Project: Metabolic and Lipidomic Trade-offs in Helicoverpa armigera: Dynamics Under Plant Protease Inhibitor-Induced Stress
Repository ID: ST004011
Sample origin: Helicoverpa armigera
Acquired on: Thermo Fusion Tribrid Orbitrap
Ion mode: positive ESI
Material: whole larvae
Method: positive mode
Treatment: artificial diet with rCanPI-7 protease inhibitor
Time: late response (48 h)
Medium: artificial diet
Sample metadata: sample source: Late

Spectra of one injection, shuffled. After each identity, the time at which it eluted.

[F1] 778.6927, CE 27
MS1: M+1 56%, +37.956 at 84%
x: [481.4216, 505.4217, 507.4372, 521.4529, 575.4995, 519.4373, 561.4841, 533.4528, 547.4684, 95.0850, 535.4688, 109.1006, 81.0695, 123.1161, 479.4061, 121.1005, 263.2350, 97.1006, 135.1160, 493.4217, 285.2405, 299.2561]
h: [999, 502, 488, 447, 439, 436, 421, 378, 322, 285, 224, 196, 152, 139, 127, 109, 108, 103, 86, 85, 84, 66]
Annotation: Lipid: TG 45:2 (C48H88O6, [M+NH4]+). It comes off at 14.1 min.
Peak formulas, by exact mass: m/z 575.4995 C37H67O4+; m/z 561.4841 C36H65O4+; m/z 547.4684 C35H63O4+; m/z 535.4688 C34H63O4+; m/z 533.4528 C34H61O4+; m/z 521.4529 C33H61O4+; m/z 519.4373 C33H59O4+; m/z 507.4372 C32H59O4+; m/z 505.4217 C32H57O4+; m/z 493.4217 C31H57O4+; m/z 481.4216 C30H57O4+; m/z 479.4061 C30H55O4+; m/z 299.2561 C18H35O3+; m/z 285.2405 C17H33O3+; m/z 263.2350 C18H31O+; m/z 135.1160 C10H15+; m/z 123.1161 C9H15+; m/z 121.1005 C9H13+; m/z 109.1006 C8H13+; m/z 97.1006 C7H13+; m/z 95.0850 C7H11+; m/z 81.0695 C6H9+

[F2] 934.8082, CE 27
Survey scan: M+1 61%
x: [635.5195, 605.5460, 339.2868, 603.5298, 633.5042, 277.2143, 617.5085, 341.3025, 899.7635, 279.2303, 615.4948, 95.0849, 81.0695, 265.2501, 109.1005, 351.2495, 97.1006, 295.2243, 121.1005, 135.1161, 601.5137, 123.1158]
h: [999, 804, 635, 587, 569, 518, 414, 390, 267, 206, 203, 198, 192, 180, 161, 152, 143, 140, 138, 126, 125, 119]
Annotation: Tentative composition C57H108NO8+. It comes off at 13.7 min.
Peak formulas, by exact mass: m/z 899.7635 C57H103O7+ (loss of H2O + NH3); m/z 635.5195 C39H71O6+; m/z 633.5042 C39H69O6+; m/z 617.5085 C39H69O5+; m/z 605.5460 C39H73O4+; m/z 603.5298 C39H71O4+; m/z 601.5137 C39H69O4+; m/z 351.2495 C21H35O4+; m/z 341.3025 C21H41O3+; m/z 339.2868 C21H39O3+; m/z 295.2243 C18H31O3+; m/z 279.2303 C18H31O2+; m/z 277.2143 C18H29O2+; m/z 265.2501 C18H33O+; m/z 135.1161 C10H15+; m/z 123.1158 C9H15+; m/z 121.1005 C9H13+; m/z 109.1005 C8H13+; m/z 97.1006 C7H13+; m/z 95.0849 C7H11+; m/z 81.0695 C6H9+

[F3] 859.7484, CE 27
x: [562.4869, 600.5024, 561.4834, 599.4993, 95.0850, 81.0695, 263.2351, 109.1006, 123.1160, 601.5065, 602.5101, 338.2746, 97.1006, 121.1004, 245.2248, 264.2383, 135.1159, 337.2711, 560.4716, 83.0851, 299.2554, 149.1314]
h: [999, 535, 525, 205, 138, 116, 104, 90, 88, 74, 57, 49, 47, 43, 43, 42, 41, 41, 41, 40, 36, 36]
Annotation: Formula only (level 4): C53H95NO6, [M+NH4]+. It comes off at 14.4 min.
Peak formulas, by exact mass: m/z 602.5101 C38H68NO4+; m/z 263.2351 C18H31O+; m/z 245.2248 C18H29+; m/z 135.1159 C10H15+; m/z 123.1160 C9H15+; m/z 121.1004 C9H13+; m/z 109.1006 C8H13+; m/z 97.1006 C7H13+; m/z 95.0850 C7H11+; m/z 81.0695 C6H9+

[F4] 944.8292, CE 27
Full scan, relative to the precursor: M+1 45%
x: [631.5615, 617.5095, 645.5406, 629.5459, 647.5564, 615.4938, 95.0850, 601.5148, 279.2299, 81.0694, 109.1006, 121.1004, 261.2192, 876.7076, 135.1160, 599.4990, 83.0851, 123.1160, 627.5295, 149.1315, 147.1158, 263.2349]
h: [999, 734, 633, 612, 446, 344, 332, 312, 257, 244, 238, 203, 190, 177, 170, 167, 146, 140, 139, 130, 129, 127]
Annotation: Tentative composition C59H110NO7+. It comes off at 14.3 min.
Peak formulas, by exact mass: m/z 647.5564 C41H75O5+; m/z 645.5406 C41H73O5+; m/z 631.5615 C41H75O4+; m/z 629.5459 C41H73O4+; m/z 627.5295 C41H71O4+; m/z 617.5095 C39H69O5+; m/z 615.4938 C39H67O5+; m/z 601.5148 C39H69O4+; m/z 599.4990 C39H67O4+; m/z 279.2299 C18H31O2+; m/z 263.2349 C18H31O+; m/z 261.2192 C18H29O+; m/z 149.1315 C11H17+; m/z 147.1158 C11H15+; m/z 135.1160 C10H15+; m/z 123.1160 C9H15+; m/z 121.1004 C9H13+; m/z 109.1006 C8H13+; m/z 95.0850 C7H11+; m/z 83.0851 C6H11+; m/z 81.0694 C6H9+

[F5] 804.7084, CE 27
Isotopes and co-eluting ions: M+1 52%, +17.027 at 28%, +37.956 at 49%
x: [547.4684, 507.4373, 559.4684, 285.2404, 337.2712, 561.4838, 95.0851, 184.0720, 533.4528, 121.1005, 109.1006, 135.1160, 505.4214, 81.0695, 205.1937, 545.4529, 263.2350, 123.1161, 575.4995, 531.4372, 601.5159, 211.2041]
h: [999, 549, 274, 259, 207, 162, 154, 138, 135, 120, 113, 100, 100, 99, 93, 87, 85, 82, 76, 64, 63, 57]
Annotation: triacylglycerol; TG 47:3; C50H90O6; [M+NH4]+. Only the total of carbons and double bonds is known. It comes off at 14.3 min.
Peak formulas, by exact mass: m/z 601.5159 C39H69O4+; m/z 575.4995 C37H67O4+; m/z 561.4838 C36H65O4+; m/z 559.4684 C36H63O4+; m/z 547.4684 C35H63O4+; m/z 545.4529 C35H61O4+; m/z 533.4528 C34H61O4+; m/z 531.4372 C34H59O4+; m/z 507.4373 C32H59O4+; m/z 505.4214 C32H57O4+; m/z 337.2712 C21H37O3+; m/z 285.2404 C17H33O3+; m/z 263.2350 C18H31O+; m/z 211.2041 C14H27O+; m/z 205.1937 C15H25+; m/z 135.1160 C10H15+; m/z 123.1161 C9H15+; m/z 121.1005 C9H13+; m/z 109.1006 C8H13+; m/z 95.0851 C7H11+; m/z 81.0695 C6H9+

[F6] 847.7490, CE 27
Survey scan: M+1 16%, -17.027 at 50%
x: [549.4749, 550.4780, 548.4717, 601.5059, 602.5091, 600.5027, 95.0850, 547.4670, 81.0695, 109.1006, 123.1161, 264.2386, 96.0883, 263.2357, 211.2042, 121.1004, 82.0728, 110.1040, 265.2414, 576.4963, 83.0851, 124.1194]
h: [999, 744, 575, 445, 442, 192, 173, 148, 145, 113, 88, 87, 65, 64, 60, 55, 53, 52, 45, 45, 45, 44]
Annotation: Ion formula C52H99N2O6+; adduct and structure open. Another ion of the same compound would help confirm this. (p = 0.97). It comes off at 14.3 min.
Peak formulas, by exact mass: m/z 602.5091 C38H68NO4+; m/z 601.5059 C34H69N2O6+; m/z 576.4963 C36H66NO4+; m/z 550.4780 C34H64NO4+; m/z 263.2357 C18H31O+; m/z 211.2042 C14H27O+; m/z 123.1161 C9H15+; m/z 121.1004 C9H13+; m/z 109.1006 C8H13+; m/z 95.0850 C7H11+; m/z 83.0851 C6H11+; m/z 81.0695 C6H9+

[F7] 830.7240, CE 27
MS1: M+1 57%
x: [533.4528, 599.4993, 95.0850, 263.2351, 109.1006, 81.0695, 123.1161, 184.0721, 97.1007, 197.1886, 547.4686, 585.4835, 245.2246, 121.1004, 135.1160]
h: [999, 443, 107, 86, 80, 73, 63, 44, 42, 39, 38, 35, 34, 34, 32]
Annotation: Level 3: TG 49:4 | C52H92O6 | [M+NH4]+. Only the total of carbons and double bonds is known. It comes off at 14.1 min.
Peak formulas, by exact mass: m/z 599.4993 C39H67O4+; m/z 533.4528 C34H61O4+; m/z 263.2351 C18H31O+; m/z 123.1161 C9H15+; m/z 109.1006 C8H13+; m/z 97.1007 C7H13+; m/z 95.0850 C7H11+; m/z 81.0695 C6H9+

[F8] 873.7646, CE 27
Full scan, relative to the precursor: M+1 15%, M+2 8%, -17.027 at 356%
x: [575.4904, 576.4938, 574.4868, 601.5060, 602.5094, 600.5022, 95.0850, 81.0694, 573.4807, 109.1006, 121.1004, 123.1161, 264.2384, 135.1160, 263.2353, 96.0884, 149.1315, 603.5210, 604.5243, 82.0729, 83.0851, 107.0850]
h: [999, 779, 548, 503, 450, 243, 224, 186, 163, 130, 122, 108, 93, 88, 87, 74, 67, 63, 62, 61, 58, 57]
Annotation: Ion formula C54H101N2O6+; adduct and structure open. Another ion of the same compound would help confirm this. (p = 0.97). It comes off at 14.3 min.
Peak formulas, by exact mass: m/z 604.5243 C38H70NO4+; m/z 602.5094 C38H68NO4+; m/z 601.5060 C34H69N2O6+; m/z 576.4938 C36H66NO4+; m/z 575.4904 C32H67N2O6+; m/z 263.2353 C18H31O+; m/z 149.1315 C11H17+; m/z 135.1160 C10H15+; m/z 123.1161 C9H15+; m/z 121.1004 C9H13+; m/z 109.1006 C8H13+; m/z 107.0850 C8H11+; m/z 95.0850 C7H11+; m/z 83.0851 C6H11+; m/z 81.0694 C6H9+

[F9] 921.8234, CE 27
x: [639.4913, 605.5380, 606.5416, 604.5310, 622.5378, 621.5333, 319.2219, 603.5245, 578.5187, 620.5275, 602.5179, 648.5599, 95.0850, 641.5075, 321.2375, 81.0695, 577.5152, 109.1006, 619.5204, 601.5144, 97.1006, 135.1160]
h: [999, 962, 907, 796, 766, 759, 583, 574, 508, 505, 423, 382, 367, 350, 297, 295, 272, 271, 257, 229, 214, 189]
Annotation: Ion formula C56H109N2O7+; adduct and structure open. Another ion of the same compound would help confirm this. (p = 0.93). It comes off at 14.3 min.
Peak formulas, by exact mass: m/z 641.5075 C36H69N2O7+; m/z 639.4913 C36H67N2O7+; m/z 622.5378 C38H72NO5+; m/z 621.5333 C34H73N2O7+; m/z 606.5416 C38H72NO4+; m/z 605.5380 C34H73N2O6+; m/z 604.5310 C38H70NO4+; m/z 603.5245 C34H71N2O6+; m/z 601.5144 C34H69N2O6+; m/z 135.1160 C10H15+; m/z 109.1006 C8H13+; m/z 97.1006 C7H13+; m/z 95.0850 C7H11+; m/z 81.0695 C6H9+

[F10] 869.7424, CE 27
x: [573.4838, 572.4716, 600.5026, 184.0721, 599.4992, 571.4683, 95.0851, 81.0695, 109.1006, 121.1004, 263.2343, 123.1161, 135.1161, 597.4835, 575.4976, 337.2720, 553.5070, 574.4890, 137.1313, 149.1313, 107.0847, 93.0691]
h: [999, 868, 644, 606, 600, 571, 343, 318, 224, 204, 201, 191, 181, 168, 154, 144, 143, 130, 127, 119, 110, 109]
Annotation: [M+H]+ of SM 46:2;O2, C51H101N2O6P (rule-based lipid annotation). Only the total of carbons and double bonds is known. It comes off at 14.4 min.
Peak formulas, by exact mass: m/z 263.2343 C18H31O+; m/z 184.0721 C5H15NO4P+; m/z 149.1313 C11H17+; m/z 137.1313 C10H17+; m/z 135.1161 C10H15+; m/z 123.1161 C9H15+; m/z 121.1004 C9H13+; m/z 109.1006 C8H13+; m/z 107.0847 C8H11+; m/z 95.0851 C7H11+; m/z 93.0691 C7H9+; m/z 81.0695 C6H9+

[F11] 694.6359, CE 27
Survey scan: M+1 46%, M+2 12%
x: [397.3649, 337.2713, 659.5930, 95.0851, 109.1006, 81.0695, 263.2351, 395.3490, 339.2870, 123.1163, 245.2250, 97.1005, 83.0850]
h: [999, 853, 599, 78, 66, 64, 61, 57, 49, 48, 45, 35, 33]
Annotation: Level 3: DG 18:2_22:0 | C43H80O5 | [M+NH4]+. Chain lengths come from the fragments; sn-positions and double-bond positions are open. It comes off at 13.6 min.
Peak formulas, by exact mass: m/z 659.5930 C43H79O4+ (loss of H2O + NH3); m/z 397.3649 C25H49O3+; m/z 395.3490 C25H47O3+; m/z 339.2870 C21H39O3+; m/z 337.2713 C21H37O3+; m/z 263.2351 C18H31O+; m/z 245.2250 C18H29+; m/z 123.1163 C9H15+; m/z 109.1006 C8H13+; m/z 95.0851 C7H11+; m/z 81.0695 C6H9+

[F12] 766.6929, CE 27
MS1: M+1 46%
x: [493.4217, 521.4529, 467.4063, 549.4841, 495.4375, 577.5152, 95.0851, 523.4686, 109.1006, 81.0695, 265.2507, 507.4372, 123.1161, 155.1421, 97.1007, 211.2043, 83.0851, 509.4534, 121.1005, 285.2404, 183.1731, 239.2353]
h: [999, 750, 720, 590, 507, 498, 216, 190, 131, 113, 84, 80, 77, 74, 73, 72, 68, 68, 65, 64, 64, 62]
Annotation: [M+NH4]+ of TG 44:1, C47H88O6 (rule-based lipid annotation). Sum composition; the individual chains are not resolved. It comes off at 14.3 min.
Peak formulas, by exact mass: m/z 577.5152 C37H69O4+; m/z 549.4841 C35H65O4+; m/z 523.4686 C33H63O4+; m/z 521.4529 C33H61O4+; m/z 509.4534 C32H61O4+; m/z 507.4372 C32H59O4+; m/z 495.4375 C31H59O4+; m/z 493.4217 C31H57O4+; m/z 467.4063 C29H55O4+; m/z 285.2404 C17H33O3+; m/z 265.2507 C18H33O+; m/z 239.2353 C16H31O+; m/z 211.2043 C14H27O+; m/z 183.1731 C12H23O+; m/z 155.1421 C10H19O+; m/z 123.1161 C9H15+; m/z 121.1005 C9H13+; m/z 109.1006 C8H13+; m/z 97.1007 C7H13+; m/z 95.0851 C7H11+; m/z 83.0851 C6H11+; m/z 81.0695 C6H9+

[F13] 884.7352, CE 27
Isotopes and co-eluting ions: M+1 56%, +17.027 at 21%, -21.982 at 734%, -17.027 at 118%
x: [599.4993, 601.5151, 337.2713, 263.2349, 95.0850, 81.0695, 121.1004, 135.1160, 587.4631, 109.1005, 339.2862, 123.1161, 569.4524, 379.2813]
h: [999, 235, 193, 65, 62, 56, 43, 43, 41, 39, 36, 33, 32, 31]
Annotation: Ion formula C53H99NNaO7+; adduct and structure open. Another ion of the same compound would help confirm this. (p = 0.96). It comes off at 13.8 min.
Peak formulas, by exact mass: m/z 135.1160 C10H15+; m/z 121.1004 C9H13+; m/z 95.0850 C7H11+; m/z 81.0695 C6H9+

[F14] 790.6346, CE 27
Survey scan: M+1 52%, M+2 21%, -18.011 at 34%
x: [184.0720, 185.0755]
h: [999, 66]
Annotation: Level 3: PC 36:0 | C44H88NO8P | [M+H]+. Only the total of carbons and double bonds is known. It comes off at 13.8 min.
Peak formulas, by exact mass: m/z 184.0720 C5H15NO4P+

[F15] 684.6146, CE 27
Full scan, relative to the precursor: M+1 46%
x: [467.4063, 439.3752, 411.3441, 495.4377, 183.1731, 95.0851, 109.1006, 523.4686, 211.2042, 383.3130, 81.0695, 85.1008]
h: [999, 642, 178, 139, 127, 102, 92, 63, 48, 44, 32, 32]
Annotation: Level 3: TG 38:0 | C41H78O6 | [M+NH4]+. It comes off at 13.5 min.
Peak formulas, by exact mass: m/z 523.4686 C33H63O4+; m/z 495.4377 C31H59O4+; m/z 467.4063 C29H55O4+; m/z 439.3752 C27H51O4+; m/z 411.3441 C25H47O4+; m/z 383.3130 C23H43O4+; m/z 211.2042 C14H27O+; m/z 183.1731 C12H23O+; m/z 109.1006 C8H13+; m/z 95.0851 C7H11+

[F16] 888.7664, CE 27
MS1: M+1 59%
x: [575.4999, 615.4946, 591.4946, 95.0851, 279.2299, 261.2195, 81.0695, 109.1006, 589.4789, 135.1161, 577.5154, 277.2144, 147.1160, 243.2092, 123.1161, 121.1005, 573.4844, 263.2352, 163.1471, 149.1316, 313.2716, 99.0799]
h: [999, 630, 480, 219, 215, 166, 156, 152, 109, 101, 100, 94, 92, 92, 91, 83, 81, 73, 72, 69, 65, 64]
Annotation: Tentative composition C55H102NO7+. It comes off at 13.8 min.
Peak formulas, by exact mass: m/z 615.4946 C39H67O5+; m/z 591.4946 C37H67O5+; m/z 589.4789 C37H65O5+; m/z 577.5154 C37H69O4+; m/z 575.4999 C37H67O4+; m/z 573.4844 C37H65O4+; m/z 313.2716 C19H37O3+; m/z 279.2299 C18H31O2+; m/z 277.2144 C18H29O2+; m/z 263.2352 C18H31O+; m/z 261.2195 C18H29O+; m/z 243.2092 C18H27+; m/z 163.1471 C12H19+; m/z 149.1316 C11H17+; m/z 147.1160 C11H15+; m/z 135.1161 C10H15+; m/z 123.1161 C9H15+; m/z 121.1005 C9H13+; m/z 109.1006 C8H13+; m/z 99.0799 C6H11O+; m/z 95.0851 C7H11+; m/z 81.0695 C6H9+

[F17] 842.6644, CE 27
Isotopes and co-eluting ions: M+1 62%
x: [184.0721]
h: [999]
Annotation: Lipid: PC 40:2 (C48H92NO8P, [M+H]+). It comes off at 13.7 min.
Peak formulas, by exact mass: m/z 184.0721 C5H15NO4P+

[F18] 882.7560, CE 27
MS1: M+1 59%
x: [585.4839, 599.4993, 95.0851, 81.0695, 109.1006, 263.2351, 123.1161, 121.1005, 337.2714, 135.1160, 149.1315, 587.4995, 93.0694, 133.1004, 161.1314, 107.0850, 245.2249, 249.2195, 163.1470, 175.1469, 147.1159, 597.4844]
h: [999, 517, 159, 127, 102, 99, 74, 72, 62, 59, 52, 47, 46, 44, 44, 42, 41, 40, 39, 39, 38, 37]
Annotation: [M+NH4]+ of TG 53:6, C56H96O6 (rule-based lipid annotation). It comes off at 14.2 min.
Peak formulas, by exact mass: m/z 599.4993 C39H67O4+; m/z 587.4995 C38H67O4+; m/z 585.4839 C38H65O4+; m/z 337.2714 C21H37O3+; m/z 263.2351 C18H31O+; m/z 249.2195 C17H29O+; m/z 245.2249 C18H29+; m/z 161.1314 C12H17+; m/z 149.1315 C11H17+; m/z 135.1160 C10H15+; m/z 133.1004 C10H13+; m/z 123.1161 C9H15+; m/z 121.1005 C9H13+; m/z 109.1006 C8H13+; m/z 107.0850 C8H11+; m/z 95.0851 C7H11+; m/z 93.0694 C7H9+; m/z 81.0695 C6H9+

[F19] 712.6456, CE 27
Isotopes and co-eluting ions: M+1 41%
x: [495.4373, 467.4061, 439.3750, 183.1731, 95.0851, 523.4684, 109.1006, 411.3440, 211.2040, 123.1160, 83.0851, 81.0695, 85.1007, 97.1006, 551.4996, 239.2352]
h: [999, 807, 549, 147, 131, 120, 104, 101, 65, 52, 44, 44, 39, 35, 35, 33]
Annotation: triacylglycerol; TG 40:0; C43H82O6; [M+NH4]+. It comes off at 13.9 min.
Peak formulas, by exact mass: m/z 523.4684 C33H63O4+; m/z 495.4373 C31H59O4+; m/z 467.4061 C29H55O4+; m/z 439.3750 C27H51O4+; m/z 411.3440 C25H47O4+; m/z 211.2040 C14H27O+; m/z 183.1731 C12H23O+; m/z 123.1160 C9H15+; m/z 109.1006 C8H13+; m/z 95.0851 C7H11+; m/z 83.0851 C6H11+; m/z 81.0695 C6H9+

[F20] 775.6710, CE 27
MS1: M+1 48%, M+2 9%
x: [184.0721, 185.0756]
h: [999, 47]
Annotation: Level 3: SM 39:0;O2 | C44H91N2O6P | [M+H]+. It comes off at 13.6 min.
Peak formulas, by exact mass: m/z 184.0721 C5H15NO4P+

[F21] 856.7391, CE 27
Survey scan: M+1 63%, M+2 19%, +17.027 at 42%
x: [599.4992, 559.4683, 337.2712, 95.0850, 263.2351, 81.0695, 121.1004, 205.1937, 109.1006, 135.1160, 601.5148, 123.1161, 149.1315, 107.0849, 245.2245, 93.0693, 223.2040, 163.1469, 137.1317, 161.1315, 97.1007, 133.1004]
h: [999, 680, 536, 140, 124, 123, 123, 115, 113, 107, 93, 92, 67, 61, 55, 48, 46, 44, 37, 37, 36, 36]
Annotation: [M+NH4]+ of TG 51:5, C54H94O6 (rule-based lipid annotation). Only the total of carbons and double bonds is known. It comes off at 14.3 min.
Peak formulas, by exact mass: m/z 601.5148 C39H69O4+; m/z 599.4992 C39H67O4+; m/z 559.4683 C36H63O4+; m/z 337.2712 C21H37O3+; m/z 263.2351 C18H31O+; m/z 245.2245 C18H29+; m/z 223.2040 C15H27O+; m/z 205.1937 C15H25+; m/z 163.1469 C12H19+; m/z 149.1315 C11H17+; m/z 135.1160 C10H15+; m/z 123.1161 C9H15+; m/z 121.1004 C9H13+; m/z 109.1006 C8H13+; m/z 107.0849 C8H11+; m/z 95.0850 C7H11+; m/z 93.0693 C7H9+; m/z 81.0695 C6H9+

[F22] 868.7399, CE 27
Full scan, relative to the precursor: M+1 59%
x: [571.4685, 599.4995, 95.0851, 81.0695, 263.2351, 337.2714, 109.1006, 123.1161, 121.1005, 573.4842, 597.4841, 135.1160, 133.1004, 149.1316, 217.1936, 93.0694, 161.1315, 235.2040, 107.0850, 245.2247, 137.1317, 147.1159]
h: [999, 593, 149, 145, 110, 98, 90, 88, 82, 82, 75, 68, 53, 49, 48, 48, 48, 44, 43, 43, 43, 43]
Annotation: [M+NH4]+ of TG 52:6, C55H94O6 (rule-based lipid annotation). It comes off at 14.1 min.
Peak formulas, by exact mass: m/z 599.4995 C39H67O4+; m/z 597.4841 C39H65O4+; m/z 573.4842 C37H65O4+; m/z 571.4685 C37H63O4+; m/z 337.2714 C21H37O3+; m/z 263.2351 C18H31O+; m/z 245.2247 C18H29+; m/z 235.2040 C16H27O+; m/z 217.1936 C16H25+; m/z 161.1315 C12H17+; m/z 149.1316 C11H17+; m/z 147.1159 C11H15+; m/z 137.1317 C10H17+; m/z 135.1160 C10H15+; m/z 133.1004 C10H13+; m/z 123.1161 C9H15+; m/z 121.1005 C9H13+; m/z 109.1006 C8H13+; m/z 107.0850 C8H11+; m/z 95.0851 C7H11+; m/z 93.0694 C7H9+; m/z 81.0695 C6H9+

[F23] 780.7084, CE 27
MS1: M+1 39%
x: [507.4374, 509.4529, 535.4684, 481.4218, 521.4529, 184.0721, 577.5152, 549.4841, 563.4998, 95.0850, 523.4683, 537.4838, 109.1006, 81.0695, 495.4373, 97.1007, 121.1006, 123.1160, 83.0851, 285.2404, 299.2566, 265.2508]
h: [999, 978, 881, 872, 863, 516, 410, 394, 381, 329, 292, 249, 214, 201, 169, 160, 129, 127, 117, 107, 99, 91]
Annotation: [M+NH4]+ of TG 45:1, C48H90O6 (rule-based lipid annotation). It comes off at 14.4 min.
Peak formulas, by exact mass: m/z 577.5152 C37H69O4+; m/z 563.4998 C36H67O4+; m/z 549.4841 C35H65O4+; m/z 537.4838 C34H65O4+; m/z 535.4684 C34H63O4+; m/z 523.4683 C33H63O4+; m/z 521.4529 C33H61O4+; m/z 509.4529 C32H61O4+; m/z 507.4374 C32H59O4+; m/z 495.4373 C31H59O4+; m/z 481.4218 C30H57O4+; m/z 299.2566 C18H35O3+; m/z 285.2404 C17H33O3+; m/z 265.2508 C18H33O+; m/z 123.1160 C9H15+; m/z 121.1006 C9H13+; m/z 109.1006 C8H13+; m/z 97.1007 C7H13+; m/z 95.0850 C7H11+; m/z 83.0851 C6H11+; m/z 81.0695 C6H9+

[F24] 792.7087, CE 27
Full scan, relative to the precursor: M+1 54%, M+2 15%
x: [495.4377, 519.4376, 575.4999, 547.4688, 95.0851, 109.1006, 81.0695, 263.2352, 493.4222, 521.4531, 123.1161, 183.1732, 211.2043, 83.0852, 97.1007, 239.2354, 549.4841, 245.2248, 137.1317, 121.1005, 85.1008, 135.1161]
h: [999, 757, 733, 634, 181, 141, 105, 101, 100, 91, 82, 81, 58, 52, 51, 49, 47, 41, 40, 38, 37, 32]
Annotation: Level 3: TG 46:2 | C49H90O6 | [M+NH4]+. Only the total of carbons and double bonds is known. It comes off at 14.2 min.
Peak formulas, by exact mass: m/z 575.4999 C37H67O4+; m/z 549.4841 C35H65O4+; m/z 547.4688 C35H63O4+; m/z 521.4531 C33H61O4+; m/z 519.4376 C33H59O4+; m/z 495.4377 C31H59O4+; m/z 493.4222 C31H57O4+; m/z 263.2352 C18H31O+; m/z 245.2248 C18H29+; m/z 239.2354 C16H31O+; m/z 211.2043 C14H27O+; m/z 183.1732 C12H23O+; m/z 123.1161 C9H15+; m/z 109.1006 C8H13+; m/z 97.1007 C7H13+; m/z 95.0851 C7H11+; m/z 83.0852 C6H11+; m/z 81.0695 C6H9+

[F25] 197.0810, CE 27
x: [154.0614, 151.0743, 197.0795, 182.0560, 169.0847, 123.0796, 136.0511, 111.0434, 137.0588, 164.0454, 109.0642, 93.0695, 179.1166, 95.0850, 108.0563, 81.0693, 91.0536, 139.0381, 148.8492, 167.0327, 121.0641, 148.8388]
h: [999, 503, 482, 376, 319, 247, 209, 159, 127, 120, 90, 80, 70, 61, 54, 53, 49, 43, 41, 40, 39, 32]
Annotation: Ion formula C10H13O4+; adduct and structure open. Possibly formed in the source. (p = 1.00). It comes off at 13.9 min.
Peak formulas, by exact mass: m/z 197.0795 precursor; m/z 169.0847 C9H13O3+ (loss of CO); m/z 167.0327 C8H7O4+ (loss of C2H6); m/z 151.0743 C9H11O2+ (loss of CH2O2); m/z 139.0381 C7H7O3+ (loss of C3H6O); m/z 137.0588 C8H9O2+ (loss of C2H4O2); m/z 123.0796 C8H11O+ (loss of C2H2O3); m/z 111.0434 C6H7O2+ (loss of C4H6O2); m/z 109.0642 C7H9O+ (loss of C3H4O3); m/z 95.0850 C7H11+; m/z 93.0695 C7H9+; m/z 91.0536 C7H7+; m/z 81.0693 C6H9+
